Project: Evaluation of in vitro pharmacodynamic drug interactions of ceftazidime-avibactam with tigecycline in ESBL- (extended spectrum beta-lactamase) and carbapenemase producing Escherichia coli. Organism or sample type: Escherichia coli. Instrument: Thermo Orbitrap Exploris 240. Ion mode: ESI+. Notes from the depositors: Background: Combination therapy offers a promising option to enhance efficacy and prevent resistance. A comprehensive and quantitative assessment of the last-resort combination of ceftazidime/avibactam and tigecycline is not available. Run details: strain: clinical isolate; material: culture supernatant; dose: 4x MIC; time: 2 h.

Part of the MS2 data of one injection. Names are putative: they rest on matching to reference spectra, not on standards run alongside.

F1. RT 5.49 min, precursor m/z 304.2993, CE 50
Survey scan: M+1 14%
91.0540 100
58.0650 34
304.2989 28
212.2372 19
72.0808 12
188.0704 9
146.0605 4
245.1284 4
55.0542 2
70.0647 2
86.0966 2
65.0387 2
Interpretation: Ion formula C21H38N+; adduct and structure open.
Peaks: 304.2989 precursor; 212.2372 C14H30N+ loss of C7H8; 91.0540 C7H7+; 72.0808 C4H10N+; 58.0650 C3H8N+

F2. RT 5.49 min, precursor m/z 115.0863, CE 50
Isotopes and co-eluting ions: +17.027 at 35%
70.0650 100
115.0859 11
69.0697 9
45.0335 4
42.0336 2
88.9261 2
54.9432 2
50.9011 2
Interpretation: Ion formula C5H11N2O+; adduct and structure open. Likely class: Carboxylic acids and derivatives. Possibly formed in the source.
Peaks: 115.0859 precursor; 70.0650 C4H8N+ loss of CH3NO

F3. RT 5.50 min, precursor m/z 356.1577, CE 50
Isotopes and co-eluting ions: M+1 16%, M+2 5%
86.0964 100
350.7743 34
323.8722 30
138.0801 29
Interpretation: Ion C14H27KN3O5+, likely [M+K]+ of C14H27N3O5; structure open. Another ion of the same compound would help confirm this.
Peaks: 86.0964 C5H12N+

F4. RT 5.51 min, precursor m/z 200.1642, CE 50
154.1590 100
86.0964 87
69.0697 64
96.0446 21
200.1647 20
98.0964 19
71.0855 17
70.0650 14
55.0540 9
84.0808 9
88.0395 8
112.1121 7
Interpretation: Ion C11H22NO2+, likely [M+H]+ of C11H21NO2; structure open.
Peaks: 200.1647 precursor; 154.1590 C10H20N+ loss of CH2O2; 112.1121 C7H14N+ loss of C4H8O2; 98.0964 C6H12N+; 96.0446 C5H6NO+; 88.0395 C3H6NO2+; 86.0964 C5H12N+; 84.0808 C5H10N+; 71.0855 C5H11+; 70.0650 C4H8N+; 69.0697 C5H9+; 55.0540 C4H7+

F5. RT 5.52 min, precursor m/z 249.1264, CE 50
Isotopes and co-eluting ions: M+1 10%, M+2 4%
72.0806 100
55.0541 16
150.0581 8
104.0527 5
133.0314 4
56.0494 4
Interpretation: C10H20N2O3S, [M+H]+, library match (level 2). SMILES CSCCC(NC(=O)C(N)C(C)C)C(=O)O.
Peaks: 150.0581 C5H12NO2S+ from *NC(CCSC)C(=O)O; 133.0314 C5H9O2S+ from *C(CCSC)C(=O)O; 104.0527 C4H10NS+; 72.0806 C4H10N+ valine immonium; 56.0494 C3H6N+; 55.0541 C4H7+

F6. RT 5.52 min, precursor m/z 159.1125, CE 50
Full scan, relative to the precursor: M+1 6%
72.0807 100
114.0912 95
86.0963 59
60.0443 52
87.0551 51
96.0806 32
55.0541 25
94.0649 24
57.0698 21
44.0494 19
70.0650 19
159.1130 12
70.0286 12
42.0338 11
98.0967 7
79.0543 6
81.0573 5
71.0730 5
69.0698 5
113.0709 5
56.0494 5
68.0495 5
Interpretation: Ion formula C7H15N2O2+; adduct and structure open.
Peaks: 159.1130 precursor; 114.0912 C6H12NO+ loss of CH3NO; 113.0709 C5H9N2O+ loss of C2H6O; 98.0967 C6H12N+ loss of CH3NO2; 96.0806 C6H10N+ loss of CH5NO2; 94.0649 C6H8N+ loss of CH7NO2; 87.0551 C3H7N2O+ loss of C4H8O; 86.0963 C5H12N+ loss of C2H3NO2; 79.0543 C6H7+ loss of CH8N2O2; 72.0807 C4H10N+ loss of C3H5NO2; 70.0650 C4H8N+ loss of C3H7NO2; 70.0286 C3H4NO+ loss of C4H11NO; 69.0698 C5H9+ loss of C2H6N2O2; 68.0495 C4H6N+ loss of C3H9NO2; 60.0443 C2H6NO+ loss of C5H9NO; 57.0698 C4H9+; 56.0494 C3H6N+; 55.0541 C4H7+; 44.0494 C2H6N+; 42.0338 C2H4N+

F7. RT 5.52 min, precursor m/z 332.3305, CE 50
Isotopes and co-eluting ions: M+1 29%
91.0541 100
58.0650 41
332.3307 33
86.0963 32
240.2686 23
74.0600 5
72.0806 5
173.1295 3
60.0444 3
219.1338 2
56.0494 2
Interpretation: Ion formula C23H42N+; adduct and structure open. Likely class: Benzene and substituted derivatives.
Peaks: 332.3307 precursor; 240.2686 C16H34N+ loss of C7H8; 91.0541 C7H7+; 86.0963 C5H12N+; 72.0806 C4H10N+; 58.0650 C3H8N+

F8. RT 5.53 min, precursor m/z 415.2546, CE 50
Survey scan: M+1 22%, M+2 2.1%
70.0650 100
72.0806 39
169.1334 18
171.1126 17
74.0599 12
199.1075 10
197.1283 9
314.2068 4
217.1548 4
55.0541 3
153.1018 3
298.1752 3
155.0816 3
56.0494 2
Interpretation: Ion C19H35N4O6+, likely [M+H]+ of C19H34N4O6; structure open.
Possible structures for C19H34N4O6 [M+H]+ (probability): CC(C)C(NC(=O)C(NC(=O)C1CCCN1C(=O)C(N)C(C)O)C(C)C)C(=O)O (in silico), p=0.21; not listed, p=0.79
Peaks: 314.2068 C15H28N3O4+; 199.1075 C9H15N2O3+; 197.1283 C10H17N2O2+; 171.1126 C8H15N2O2+; 169.1334 C9H17N2O+; 74.0599 C3H8NO+; 72.0806 C4H10N+; 70.0650 C4H8N+

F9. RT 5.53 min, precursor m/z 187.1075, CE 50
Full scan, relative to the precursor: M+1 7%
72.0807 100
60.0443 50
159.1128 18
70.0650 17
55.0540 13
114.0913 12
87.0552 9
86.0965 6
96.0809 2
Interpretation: Ion formula C8H15N2O3+; adduct and structure open. Likely class: Carboxylic acids and derivatives.
Peaks: 159.1128 C7H15N2O2+ loss of CO; 114.0913 C6H12NO+ loss of C2H3NO2; 87.0552 C3H7N2O+; 86.0965 C5H12N+; 72.0807 C4H10N+; 70.0650 C4H8N+; 60.0443 C2H6NO+; 55.0540 C4H7+

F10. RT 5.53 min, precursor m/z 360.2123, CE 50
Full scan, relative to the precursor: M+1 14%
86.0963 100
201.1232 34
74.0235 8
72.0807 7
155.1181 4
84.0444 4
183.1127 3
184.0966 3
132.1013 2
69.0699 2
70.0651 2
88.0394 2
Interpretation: Ion C16H30N3O6+, likely [M+H]+ of C16H29N3O6; structure open.
Peaks: 201.1232 C9H17N2O3+; 86.0963 C5H12N+; 74.0235 C2H4NO2+; 72.0807 C4H10N+

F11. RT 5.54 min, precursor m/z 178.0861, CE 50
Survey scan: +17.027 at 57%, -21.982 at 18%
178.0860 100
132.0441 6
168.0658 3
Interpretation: Ion formula C10H12NO2+; adduct and structure open. Possibly formed in the source.
Peaks: 178.0860 precursor; 132.0441 C8H6NO+ loss of C2H6O

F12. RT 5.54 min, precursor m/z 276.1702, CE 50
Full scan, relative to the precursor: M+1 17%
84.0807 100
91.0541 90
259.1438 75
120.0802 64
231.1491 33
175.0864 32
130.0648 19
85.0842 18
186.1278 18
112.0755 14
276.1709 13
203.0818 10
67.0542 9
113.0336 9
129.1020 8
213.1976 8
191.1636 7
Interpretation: Ion C15H22N3O2+, likely [M+H]+ of C15H21N3O2; structure open.
Possible structures for C15H21N3O2 [M+H]+ (probability): 3-(4-aminobutyl)-6-benzylpiperazine-2,5-dione, NCCCCC1NC(=O)C(Cc2ccccc2)NC1=O, p=0.17; CC(C)(N)CC1NC(=O)C(Cc2ccccc2)NC1=O (in silico), p=0.05; not listed, p=0.78
Peaks: 276.1709 precursor; 259.1438 C15H19N2O2+ loss of NH3; 231.1491 C14H19N2O+ loss of CH3NO; 203.0818 C11H11N2O2+ loss of C4H11N; 186.1278 C13H16N+ loss of C2H6N2O2; 175.0864 C10H11N2O+; 130.0648 C9H8N+; 129.1020 C6H13N2O+; 120.0802 C8H10N+; 113.0336 C4H5N2O2+; 112.0755 C6H10NO+; 91.0541 C7H7+; 84.0807 C5H10N+; 67.0542 C5H7+
